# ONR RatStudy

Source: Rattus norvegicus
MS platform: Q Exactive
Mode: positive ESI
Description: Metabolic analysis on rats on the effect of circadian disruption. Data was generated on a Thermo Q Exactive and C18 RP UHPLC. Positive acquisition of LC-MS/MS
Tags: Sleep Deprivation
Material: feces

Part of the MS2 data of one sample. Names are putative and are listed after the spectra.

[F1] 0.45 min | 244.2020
strong (>30%): 244.2018 [C12H26N3O2+ (precursor)] 158.0925 [C6H12N3O2+ (C6H14 lost)] 114.0914 [C6H12NO+ (C6H14N2O lost)] 100.0757 [C5H10NO+ (C7H16N2O lost)] 72.0811 [C4H10N+ (C8H16N2O2 lost)] 70.0655 [C4H8N+ (C8H18N2O2 lost)]
medium (5-30%): 228.1343 213.1227 199.1441 [C10H19N2O2+ (C2H7N lost)] 193.0021 186.1124 185.1284 [C9H17N2O2+ (C3H9N lost)] 181.1333 [C10H17N2O+ (C2H9NO lost)] 181.0491 175.1190 174.9915 147.1127 [C6H15N2O2+ (C6H11N lost)] 130.0863 [C6H12NO2+ (C6H14N2 lost)] 129.1023 [C6H13N2O+ (C6H13NO lost)] 128.1070 [C7H14NO+ (C5H12N2O lost)] 116.0706 [C5H10NO2+ (C7H16N2 lost)] 115.0866 [C5H11N2O+ (C7H15NO lost)] 113.0710 [C5H9N2O+ (C7H17NO lost)] 112.0870 [C5H10N3+ (C7H16O2 lost)] 86.0966 [C5H12N+ (C7H14N2O2 lost)] 84.0809 [C5H10N+ (C7H16N2O2 lost)] 84.0446 [C4H6NO+ (C8H20N2O lost)] 60.0561
[F2] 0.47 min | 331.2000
strong (>30%): 157.1338 [C8H17N2O+ (C6H10N2O4 lost)] 147.0765 [C5H11N2O3+ (C9H16N2O2 lost)] 130.0500 [C5H8NO3+] 129.1023 [C6H13N2O+] 86.0966 [C5H12N+] 84.0810 [C5H10N+] 72.0811 [C4H10N+]
medium (5-30%): 219.0983 [C8H15N2O5+ (C6H12N2 lost)] 189.0072 185.1284 [C9H17N2O2+ (C5H10N2O3 lost)] 171.1496 [C9H19N2O+ (C5H8N2O4 lost)] 171.1135 [C8H15N2O2+ (C6H12N2O3 lost)] 161.0926 [C6H13N2O3+ (C8H14N2O2 lost)] 149.0599 [C9H9O2+ (C5H18N4O3 lost)] 148.0611 [C5H10NO4+ (C9H17N3O lost)] 147.1129 [C6H15N2O2+ (C8H12N2O3 lost)] 143.1182 [C7H15N2O+ (C7H12N2O4 lost)] 130.0867 [C6H12NO2+] 116.0707 [C5H10NO2+] 101.0710 [C4H9N2O+] 84.0445 [C4H6NO+] 74.0603 [C3H8NO+] 70.0655 [C4H8N+] 60.0450 [C2H6NO+]
weak (<5%): 260.1614 [C11H22N3O4+ (C3H5NO lost)] 207.0179 200.1398 [C9H18N3O2+ (C5H9NO3 lost)] 102.0550 [C4H8NO2+]
[F3] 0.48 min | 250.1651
strong (>30%): 232.1545 [C11H22NO4+ (H2O lost)]
medium (5-30%): 250.1650 [C11H24NO5+ (precursor)] 233.1579 214.1441 [C11H20NO3+ (2 H2O lost)] 176.0923 [C7H14NO4+ (C4H10O lost)] 162.1028 114.1027 86.0966 [C5H12N+ (C6H12O5 lost)] 84.0810 [C5H10N+ (C6H14O5 lost)] 74.0603 [C3H8NO+ (C8H16O4 lost)] 72.0811 [C4H10N+ (C7H14O5 lost)] 70.0655 [C4H8N+ (C7H16O5 lost)]
weak (<5%): 191.0818 175.1194 150.0581 129.1022 110.0714 100.1122 [C6H14N+ (C5H10O5 lost)] 95.0604 88.1121
[F4] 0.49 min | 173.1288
strong (>30%): 131.1180 [C6H15N2O+ (C2H2O lost)] 114.0914 [C6H12NO+ (*CCCCNC(C)=O)]
medium (5-30%): 173.1284 [C8H17N2O2+ (precursor)] 150.0143 115.0948 113.1073 [C6H13N2+ (C2H4O2 lost)] 86.0966 [C5H12N+ (C3H5NO2 lost)] 72.0811 [C4H10N+ (C4H7NO2 lost)]
weak (<5%): 155.0705 148.9770 137.0599 132.1216 128.0707 [C6H10NO2+ (C2H7N lost)] 122.0193 84.0810 [C5H10N+ (C3H7NO2 lost)] 72.0447 [C3H6NO+ (C5H11NO lost)]
[F5] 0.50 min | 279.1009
strong (>30%): 150.0585 [C5H12NO2S+ (*NC(CCSC)C(=O)O)] 133.0318 [C5H9O2S+ (*C(CCSC)C(=O)O)] 104.0529 [C4H10NS+ (C6H9NO5 lost)] 84.0446 [C4H6NO+ (C6H13NO4S lost)]
medium (5-30%): 279.1012 [C10H19N2O5S+ (precursor)] 262.0735 [C10H16NO5S+ (NH3 lost)] 261.0879 216.0691 [C9H14NO3S+ (CH5NO2 lost)] 168.0657 [C8H10NO3+ (C2H9NO2S lost)] 151.0621 130.0500 [C5H8NO3+ (*C(=O)CCC(N)C(=O)O)] 102.0550 [C4H8NO2+ (*CCC(N)C(=O)O)] 70.0655 61.0111 [C2H5S+] 56.0500 [C3H6N+]
weak (<5%): 149.0235 134.0354 86.0966 84.0810 72.0811
[F6] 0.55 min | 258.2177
strong (>30%): 258.2175 [C13H28N3O2+ (precursor)] 128.1070 [C7H14NO+ (C6H14N2O lost)] 100.0758 [C5H10NO+ (C8H18N2O lost)]
medium (5-30%): 142.1228 [C8H16NO+ (C5H12N2O lost)] 130.0865 [C6H12NO2+ (C7H16N2 lost)] 129.1021 [C6H13N2O+ (C7H15NO lost)] 114.0915 [C6H12NO+ (C7H16N2O lost)] 86.0966 [C5H12N+ (C8H16N2O2 lost)] 84.0809 [C5H10N+ (C8H18N2O2 lost)] 72.0811 [C4H10N+ (C9H18N2O2 lost)] 70.0655 [C4H8N+ (C9H20N2O2 lost)]
weak (<5%): 241.1908 [C13H25N2O2+ (NH3 lost)] 241.1214 187.1439 175.1189 171.1491 159.1493 147.1129 142.0863 [C7H12NO2+ (C6H16N2 lost)] 129.1106 116.0706 114.0549 101.0791 84.0446 [C4H6NO+ (C9H22N2O lost)] 74.0603
[F7] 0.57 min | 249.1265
strong (>30%): 72.0811 [C4H10N+ valine immonium]
medium (5-30%): 249.1259 [C10H21N2O3S+ (precursor)] 232.1546 222.0441 150.0584 [C5H12NO2S+ (*NC(CCSC)C(=O)O)]
weak (<5%): 240.0545 230.0487 184.0430 133.0318 [C5H9O2S+ (*C(CCSC)C(=O)O)] 104.0529 [C4H10NS+ (C6H11NO3 lost)] 85.0649 84.0809 [C5H10N+ (C5H11NO3S lost)] 73.0845 55.0548 [C4H7+ (C6H14N2O3S lost)]
[F8] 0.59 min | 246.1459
strong (>30%): 229.1186 [C10H17N2O4+ (NH3 lost)] 212.0919 187.1081 [C8H15N2O3+ (C2H5NO lost)] 166.0864 [C9H12NO2+ (CH8N2O2 lost)] 141.1023 [C7H13N2O+ (C3H7NO3 lost)] 132.1020 [C6H14NO2+ (C4H6N2O2 lost)] 116.0707 [C5H10NO2+ (C5H10N2O2 lost)] 104.0529 87.0554 [C3H7N2O+ (C7H13NO3 lost)] 86.0966 [C5H12N+ (C5H8N2O4 lost)] 84.0810 [C5H10N+ (C5H10N2O4 lost)]
medium (5-30%): 246.1456 [C10H20N3O4+ (precursor)] 241.9980 223.9870 200.1397 [C9H18N3O2+ (CH2O2 lost)] 183.1130 [C9H15N2O2+ (CH5NO2 lost)] 147.1128 [C6H15N2O2+ (C4H5NO2 lost)] 130.0865 [C6H12NO2+ (C4H8N2O2 lost)] 129.1022 [C6H13N2O+ (C4H7NO3 lost)] 110.0239 [C5H4NO2+ (C5H16N2O2 lost)] 107.0605 [C6H7N2+ (C4H13NO4 lost)] 85.0286 [C4H5O2+ (C6H15N3O2 lost)] 84.0447 [C4H6NO+ (C6H14N2O3 lost)] 72.0811 [C4H10N+ (C6H10N2O4 lost)] 70.0655 [C4H8N+ (C6H12N2O4 lost)] 69.0703 [C5H9+ (C5H11N3O4 lost)] 56.9653 56.0500 [C3H6N+ (C7H14N2O4 lost)]
[F9] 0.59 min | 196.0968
strong (>30%): 179.0703 [C10H11O3+ (NH3 lost)] 137.0598 [C8H9O2+ (C2H5NO lost)] 136.0758 [C8H10NO+ tyrosine immonium]
medium (5-30%): 196.0968 [C10H14NO3+ (precursor)] 147.0441 [C9H7O2+ (CH7NO lost)] 137.0790 119.0492 [C8H7O+ (C2H7NO2 lost)]
weak (<5%): 180.0737 138.0634 94.0652 91.0543 [C7H7+ benzyl/tropylium]
[F10] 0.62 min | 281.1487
strong (>30%): 281.1493 [C14H21N2O4+ (precursor)] 72.0811 [C4H10N+]
medium (5-30%): 182.0814 [C9H12NO3+ (C5H9NO lost)] 181.0976 165.0550 [C9H9O3+ (C5H12N2O lost)] 163.0869 136.0758 [C8H10NO+ (C6H11NO3 lost)] 101.0599 55.0548 [C4H7+]
weak (<5%): 169.0587 135.0916 86.0966 84.0811 73.0844
[F11] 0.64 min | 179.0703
strong (>30%): 137.0598 [C8H9O2+ (C2H2O lost)]
medium (5-30%): 147.0442 [C9H7O2+ (CH4O lost)] 138.0632 134.0966 119.0493 [C8H7O+ (C2H4O2 lost)]
weak (<5%): 151.0755 91.0543
[F12] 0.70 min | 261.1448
strong (>30%): 243.1337 [C11H19N2O4+ (H2O lost)] 242.1502 197.1286 [C10H17N2O2+ (CH2O2 + H2O lost)] 132.1020 [C6H14NO2+ (C5H7NO3 lost)] 86.0966 [C5H12N+ (C6H9NO5 lost)] 84.0446 [C4H6NO+ (C7H15NO4 lost)]
medium (5-30%): 244.1373 233.0923 225.1237 [C11H17N2O3+ (2 H2O lost)] 198.1318 162.0765 [C6H12NO4+ (C5H9NO lost)] 147.1129 [C6H15N2O2+ (C5H6O3 lost)] 144.0655 [C6H10NO3+ (C5H11NO2 lost)] 141.0654 [C6H9N2O2+ (C5H12O3 lost)] 133.1051 130.0864 [C6H12NO2+ (C5H9NO3 lost)] 129.1024 [C6H13N2O+ (C5H8O4 lost)] 129.0660 [C5H9N2O2+ (C6H12O3 lost)] 102.0550 [C4H8NO2+ (C7H13NO3 lost)] 85.0286 [C4H5O2+ (C7H16N2O3 lost)] 84.0809 [C5H10N+ (C6H11NO5 lost)] 83.0606 [C4H7N2+ (C7H14O5 lost)] 72.0812 [C4H10N+ (C7H11NO5 lost)] 70.0655 [C4H8N+ (C7H13NO5 lost)]
weak (<5%): 175.1191 110.0715 87.1001 69.0704 [C5H9+ (C6H12N2O5 lost)]
[F13] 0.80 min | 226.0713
strong (>30%): 203.0230 180.0658 [C9H10NO3+ (CH2O2 lost)] 138.0551 [C7H8NO2+ (C3H4O3 lost)]
medium (5-30%): 221.0340 208.0611 [C10H10NO4+ (H2O lost)] 199.0085 185.0114 184.9696 166.0500 [C8H8NO3+ (C2H4O2 lost)] 161.9695 155.0106 152.0712 [C8H10NO2+ (C2H2O3 lost)] 139.0585 126.0549 [C6H8NO2+ (C4H4O3 lost)] 122.0965 120.0809 [C8H10N+ (C2H2O5 lost)] 101.0597 [C5H9O2+ (C5H3NO3 lost)] 90.9769 86.0965 84.0810 72.0810 71.0495 [C4H7O+ (C6H5NO4 lost)] 70.0655 [C4H8N+ (C6H4O5 lost)] 55.0548 [C4H7+ (C6H5NO5 lost)]
weak (<5%): 181.1451 125.0712 69.0703 [C5H9+ (C5H3NO5 lost)] 56.9653
[F14] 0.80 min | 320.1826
strong (>30%): 189.0871 [C7H13N2O4+ (C6H13NO2 lost)] 161.0923 [C6H13N2O3+ (C7H13NO3 lost)] 143.0816 [C6H11N2O2+ (C7H15NO4 lost)] 116.0707 [C5H10NO2+] 86.0966 [C5H12N+]
medium (5-30%): 302.1711 [C13H24N3O5+ (H2O lost)] 247.0856 243.1339 [C11H19N2O4+ (C2H7NO2 lost)] 233.1494 [C10H21N2O4+ (C3H5NO2 lost)] 221.0337 203.0226 197.1288 [C10H17N2O2+ (C3H9NO4 lost)] 193.0387 188.0712 [C11H10NO2+ (C2H16N2O4 lost)] 171.0763 [C7H11N2O3+ (C6H15NO3 lost)] 162.0958 147.0331 144.0820 132.1020 [C6H14NO2+ (C7H12N2O4 lost)] 98.0602 [C5H8NO+] 84.9599 84.0810 [C5H10N+] 74.0603 [C3H8NO+] 72.0812 [C4H10N+] 70.0656 [C4H8N+] 60.0449 [C2H6NO+] 56.9654
weak (<5%): 110.0714 [C5H8N3+]
[F15] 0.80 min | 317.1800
strong (>30%): 203.0229 186.0876 [C7H12N3O3+ (C6H13NO2 lost)] 169.0605 [C7H9N2O3+ (C6H16N2O2 lost)] 158.0926 [C6H12N3O2+ (C7H13NO3 lost)] 141.0660 [C6H9N2O2+ (C7H16N2O3 lost)] 132.1022 [C6H14NO2+ (C7H11N3O3 lost)] 86.0966 [C5H12N+]
medium (5-30%): 283.1283 254.1494 [C12H20N3O3+ (CH5NO2 lost)] 237.1242 [C12H17N2O3+ (CH8N2O2 lost)] 221.0334 212.0910 [C10H14NO4+ (C3H11N3O lost)] 203.1392 [C9H19N2O3+ (C4H6N2O2 lost)] 179.0816 157.1342 [C8H17N2O+ (C5H8N2O4 lost)] 130.0862 [C6H12NO2+ (C7H13N3O3 lost)] 129.1024 [C6H13N2O+ (C7H12N2O4 lost)] 128.1070 [C7H14NO+ (C6H11N3O4 lost)] 124.0399 [C6H6NO2+ (C7H19N3O3 lost)] 116.0706 [C5H10NO2+] 115.0504 [C4H7N2O2+] 113.0713 [C5H9N2O+] 99.0555 [C4H7N2O+] 87.0554 [C3H7N2O+] 84.0809 [C5H10N+] 84.0446 [C4H6NO+] 72.0811 [C4H10N+] 70.0656 [C4H8N+]
[F16] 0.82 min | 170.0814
strong (>30%): 170.0813 [C8H12NO3+ (precursor)] 152.0705 [C8H10NO2+ (H2O lost)] 146.9616 128.9509 124.0758 [C7H10NO+ (CH2O2 lost)] 121.0103 110.0602 [C6H8NO+ (C2H4O2 lost)] 107.0855 89.0711 88.9528 72.0447 [C3H6NO+ (C5H6O2 lost)] 69.0702 [C5H9+ (C3H3NO3 lost)] 56.9653
medium (5-30%): 148.0187 141.0742 125.0599 [C7H9O2+ (CH3NO lost)] 120.0251 111.0805 [C7H11O+ (CHNO2 lost)] 111.0442 [C6H7O2+ (C2H5NO lost)] 109.0647 [C7H9O+ (CH3NO2 lost)] 107.0493 [C7H7O+ (CH5NO2 lost)] 97.0648 [C6H9O+ (C2H3NO2 lost)] 95.0856 [C7H11+ (CHNO3 lost)] 93.0700 [C7H9+ (CH3NO3 lost)] 83.0856 [C6H11+ (C2HNO3 lost)] 81.0701 [C6H9+ (C2H3NO3 lost)] 79.0543 [C6H7+ (C2H5NO3 lost)] 55.0548 [C4H7+ (C4H5NO3 lost)]
[F17] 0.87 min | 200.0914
strong (>30%): 183.0654 [C9H11O4+ (NH3 lost)] 176.9820 165.0549 [C9H9O3+ (H2O + NH3 lost)] 146.9616 137.0598 [C8H9O2+ (CH5NO2 lost)] 128.9509
medium (5-30%): 200.0918 [C9H14NO4+ (precursor)] 191.0765 189.0434 184.0698 177.9567 173.0656 158.9615 155.9749 155.0702 [C8H11O3+ (CH3NO lost)] 153.9565 140.1074 135.9457 123.0445 [C7H7O2+ (C2H7NO2 lost)] 111.1172 111.0806 [C7H11O+ (C2H3NO3 lost)] 109.0650 [C7H9O+ (C2H5NO3 lost)] 95.0856 [C7H11+ (C2H3NO4 lost)] 95.0491 [C6H7O+ (C3H7NO3 lost)] 93.0701 [C7H9+ (C2H5NO4 lost)] 86.0965 74.0968 69.0703 [C5H9+ (C4H5NO4 lost)]
[F18] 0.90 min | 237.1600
strong (>30%): 237.1599 [C13H21N2O2+ (precursor)] 220.1336 [C13H18NO2+ (NH3 lost)] 213.0241 149.0599 [C9H9O2+ (C4H12N2 lost)] 72.0811 [C4H10N+ (C9H11NO2 lost)]
medium (5-30%): 221.1380 214.0260 213.9226 195.0132 190.0468 189.0438 179.1181 [C10H15N2O+ (C3H6O lost)] 179.0816 [C9H11N2O2+ (C4H10 lost)] 161.1079 [C10H13N2+ (C3H8O2 lost)] 137.1075 [C8H13N2+ (C5H8O2 lost)] 136.0759 [C8H10NO+ (C5H11NO lost)] 129.1026 [C6H13N2O+ (C7H8O lost)] 121.0647 [C8H9O+ (C5H12N2O lost)] 116.9663 115.0755 [C6H11O2+ (C7H10N2 lost)] 114.1026 101.0599 [C5H9O2+ (C8H12N2 lost)] 86.0968 [C5H12N+ (C8H9NO2 lost)] 84.0809 [C5H10N+ (C8H11NO2 lost)] 84.0446 [C4H6NO+ (C9H15NO lost)] 70.0655 [C4H8N+ (C9H13NO2 lost)] 69.0702 [C5H9+ (C8H12N2O2 lost)] 55.0547 [C4H7+ (C9H14N2O2 lost)]
[F19] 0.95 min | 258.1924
strong (>30%): 258.1926 [C11H24N5O2+ (precursor)] 189.0435 154.1229 [C9H16NO+ (C2H8N4O lost)] 128.0818 [C5H10N3O+ (C6H14N2O lost)] 86.0966 [C5H12N+ (C6H12N4O2 lost)] 72.0811 [C4H10N+ (C7H14N4O2 lost)]
medium (5-30%): 234.9530 224.1380 207.0541 199.1441 [C10H19N2O2+ (CH5N3 lost)] 175.1185 [C6H15N4O2+ (C5H9N lost)] 171.0328 158.0927 [C6H12N3O2+ (C5H12N2 lost)] 130.0863 129.1025 [C6H13N2O+ (C5H11N3O lost)] 116.0706 [C5H10NO2+ (C6H14N4 lost)] 86.0602 [C4H8NO+ (C7H16N4O lost)] 84.0810 [C5H10N+ (C6H14N4O2 lost)] 70.0654 [C4H8N+ (C7H16N4O2 lost)] 58.0657 [C3H8N+]
weak (<5%): 196.1455 190.0465 157.1331 143.1179 115.0862 110.0711 [C5H8N3+ (C6H16N2O2 lost)] 69.0703 [C5H9+ (C6H15N5O2 lost)] 55.0548 [C4H7+]
[F20] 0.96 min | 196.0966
strong (>30%): 137.0599 [C8H9O2+ (C2H5NO lost)] 136.0758 [C8H10NO+ (C2H4O2 lost)]
medium (5-30%): 196.0965 [C10H14NO3+ (precursor)] 179.0699 [C10H11O3+ (NH3 lost)] 149.9618 147.0443 [C9H7O2+ (CH7NO lost)] 137.0788 119.0493 [C8H7O+ (C2H7NO2 lost)] 91.0543 [C7H7+ (C3H7NO3 lost)] 89.0597 84.0810 70.0655 69.0703
weak (<5%): 180.0737 178.1229 172.9769 151.0753 [C9H11O2+ (CH3NO lost)] 151.0506 138.0633 134.0965 126.9723 120.0809 95.0854 95.0491
[F21] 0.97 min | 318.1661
strong (>30%): 187.0716 [C7H11N2O4+ (C6H13NO2 lost)] 173.1288 [C8H17N2O2+ (C5H7NO4 lost)] 159.0767 [C6H11N2O3+ (C7H13NO3 lost)] 141.0659 [C6H9N2O2+ (C7H15NO4 lost)] 132.1020 [C6H14NO2+ (C7H10N2O4 lost)] 86.0966 [C5H12N+]
medium (5-30%): 299.1703 249.0609 201.1240 [C9H17N2O3+ (C4H7NO3 lost)] 189.1237 [C8H17N2O3+ (C5H7NO3 lost)] 186.0871 [C7H12N3O3+ (C6H12O3 lost)] 168.0767 [C7H10N3O2+ (C6H14O4 lost)] 158.0932 [C6H12N3O2+ (C7H12O4 lost)] 140.0821 [C6H10N3O+ (C7H14O5 lost)] 129.1024 [C6H13N2O+ (C7H11NO5 lost)] 124.0396 [C6H6NO2+ (C7H18N2O4 lost)] 116.0710 [C5H10NO2+] 102.0550 [C4H8NO2+] 101.0711 [C4H9N2O+] 84.0809 [C5H10N+] 84.0445 [C4H6NO+] 72.0811 [C4H10N+] 70.0656 [C4H8N+]
weak (<5%): 254.1496 130.0859 [C6H12NO2+ (C7H12N2O4 lost)] 120.0805 96.0446 74.0605 [C3H8NO+]
[F22] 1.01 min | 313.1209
strong (>30%): 136.0759 [C8H10NO+ (C6H11NO3S lost)] 104.0529 [C4H10NS+]
medium (5-30%): 313.1238 [C14H21N2O4S+ (precursor)] 268.0963 195.0655 [C10H11O4+ (C4H10N2S lost)] 182.0816 [C9H12NO3+ (C5H9NOS lost)] 171.0764 [C7H11N2O3+ (C7H10OS lost)] 137.0793 118.0863 [C5H12NO2+ (C9H9NO2S lost)] 116.0706 [C5H10NO2+ (C9H11NO2S lost)] 86.0965 [C5H12N+] 84.0809 [C5H10N+] 72.0812 [C4H10N+] 70.0654 [C4H8N+] 56.0500 [C3H6N+]
weak (<5%): 271.1656 265.1185 219.1130 171.1492 150.0584 129.1021 [C6H13N2O+ (C8H8O3S lost)] 119.0490 100.0757 91.0542 61.0112

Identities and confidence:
F1 (244.2020): Composition C12H26N3O2+; not identified further.
F2 (331.2000): Ion C14H27N4O5+, likely [M+H]+ of C14H26N4O5; structure open. Class: Polypeptides. Estimated probability 0.97.
Chance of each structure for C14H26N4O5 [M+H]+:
Ala-Leu-Gln, CC(C)CC(NC(=O)C(C)N)C(=O)NC(CCC(N)=O)C(=O)O, p=25%
Ala-Ile-Gln, CCC(C)C(NC(=O)C(C)N)C(=O)NC(CCC(N)=O)C(=O)O, p=11%
none of these, p=64%
F3 (250.1651): Ion C11H24NO5+, likely [M+H]+ of C11H23NO5; structure open. Estimated probability 0.96.
Chance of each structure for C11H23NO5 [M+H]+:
3-[butyl(methyl)amino]-6-(hydroxymethyl)oxane-2,4,5-triol, CCCCN(C)C1C(O)OC(CO)C(O)C1O, p=24%
3,4,5,6-tetrahydroxy-2-(pentylamino)hexanal, CCCCCNC(C=O)C(O)C(O)C(O)CO, p=11%
CCC(C)N(C)C1C(O)OC(CO)C(O)C1O, p=4%
none of these, p=61%
F4 (173.1288): N-(4-acetamidobutyl)acetamide, C8H16N2O2, [M+H]+, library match (level 2). SMILES CC(=O)NCCCCNC(C)=O
F5 (279.1009): C10H18N2O5S, seen as [M+H]+. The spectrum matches gamma-Glutamylmethionine, O=C(CCC(N)C(=O)O)NC(CCSC)C(=O)O (MSI level 2). Belongs to Organic acids and derivatives > Carboxylic acids and derivatives.
F6 (258.2177): Ion C13H28N3O2+, likely [M+H]+ of C13H27N3O2; structure open.
Chance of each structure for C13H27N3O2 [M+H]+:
CCCC(=O)NCCCCNCCCNC(C)=O (in silico), p=12%
CCCC(=O)NCCCNCCCCNC(C)=O (in silico), p=7%
none of these, p=81%
F7 (249.1265): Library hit: OC(=O)C(CCSC)NC(=O)C(N)C(C)C; C10H20N2O3S; [M+H]+.
F8 (246.1459): Ion C10H20N3O4+, likely [M+H]+ of C10H19N3O4; structure open. Class: Carboxylic acids and derivatives. Estimated probability 0.93.
Chance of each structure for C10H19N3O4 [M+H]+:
Asparaginyl-Isoleucine, CCC(C)C(NC(=O)C(N)CC(N)=O)C(=O)O, p=18%
Asn-Leu, CC(C)CC(NC(=O)C(N)CC(N)=O)C(=O)O, p=4%
none of these, p=78%
F9 (196.0968): Tyrosine methyl ester, C10H13NO3, [M+H]+, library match (level 2). SMILES COC(=O)C(N)Cc1ccc(O)cc1. Belongs to Organic acids and derivatives / Carboxylic acids and derivatives.
F10 (281.1487): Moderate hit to Val-Tyr, CC(C)C(N)C(=O)NC(Cc1ccc(O)cc1)C(=O)O; C14H20N2O4 as [M+H]+. The formula is firmer than the structure.
F11 (179.0703): Composition C10H11O3+; not identified further. Co-elutes with F9, which gives this ion as a fragment: possibly formed in the source.
F12 (261.1448): Composition C11H21N2O5+; not identified further. Estimated probability 1.00.
F13 (226.0713): Composition C10H12NO5+; not identified further.
F14 (320.1826): Ion C13H26N3O6+, likely [M+H]+ of C13H25N3O6; structure open.
Chance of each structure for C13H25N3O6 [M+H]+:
Ser-Thr-Ile, CCC(C)C(NC(=O)C(NC(=O)C(N)CO)C(C)O)C(=O)O, p=10%
Ser-Thr-Leu, CC(C)CC(NC(=O)C(NC(=O)C(N)CO)C(C)O)C(=O)O, p=10%
none of these, p=80%
F15 (317.1800): Ion C13H25N4O5+, likely [M+H]+ of C13H24N4O5; structure open. Class: Polypeptides.
Chance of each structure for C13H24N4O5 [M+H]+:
Asn-Ala-Ile, CCC(C)C(NC(=O)C(C)NC(=O)C(N)CC(N)=O)C(=O)O, p=11%
Asn-Ala-Leu, CC(C)CC(NC(=O)C(C)NC(=O)C(N)CC(N)=O)C(=O)O, p=11%
none of these, p=78%
F16 (170.0814): Composition C8H12NO3+; not identified further. Estimated probability 0.99.
F17 (200.0914): Composition C9H14NO4+; not identified further.
F18 (237.1600): Composition C13H21N2O2+; not identified further.
Chance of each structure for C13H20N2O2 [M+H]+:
N-(4-aminobutyl)-3-(4-hydroxyphenyl)propanimidic acid, NCCCCNC(=O)CCc1ccc(O)cc1, p=14%
methyl 4-[(4-aminobutylamino)methyl]benzoate, COC(=O)c1ccc(CNCCCCN)cc1, p=11%
NCCCCNC(=O)CCc1cccc(O)c1 (in silico), p=3%
none of these, p=72%
F19 (258.1924): Ion C11H24N5O2+, likely [M+H]+ of C11H23N5O2; structure open. Class: Carboxylic acids and derivatives. Estimated probability 0.90.
Chance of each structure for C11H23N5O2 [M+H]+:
CC(C)CC(NC(=O)CCCN=C(N)N)C(N)=O (in silico), p=8%
CCC(C)C(NC(=O)CCCN=C(N)N)C(N)=O (in silico), p=7%
none of these, p=85%
F20 (196.0966): Tentative: Tyrosine methyl ester (C10H13NO3, [M+H]+), COC(=O)C(N)Cc1ccc(O)cc1, or a close isomer. Class: Organic acids and derivatives > Carboxylic acids and derivatives.
F21 (318.1661): Ion C13H24N3O6+, likely [M+H]+ of C13H23N3O6; structure open.
F22 (313.1209): Ion C14H21N2O4S+, likely [M+H]+ of C14H20N2O4S; structure open. Class: Carboxylic acids and derivatives. Estimated probability 0.95.
Chance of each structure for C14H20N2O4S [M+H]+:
Tyr-Met, CSCCC(NC(=O)C(N)Cc1ccc(O)cc1)C(=O)O, p=9%
Methionyl-tyrosine, CSCCC(N)C(=O)NC(Cc1ccc(O)cc1)C(=O)O, p=9%
none of these, p=82%
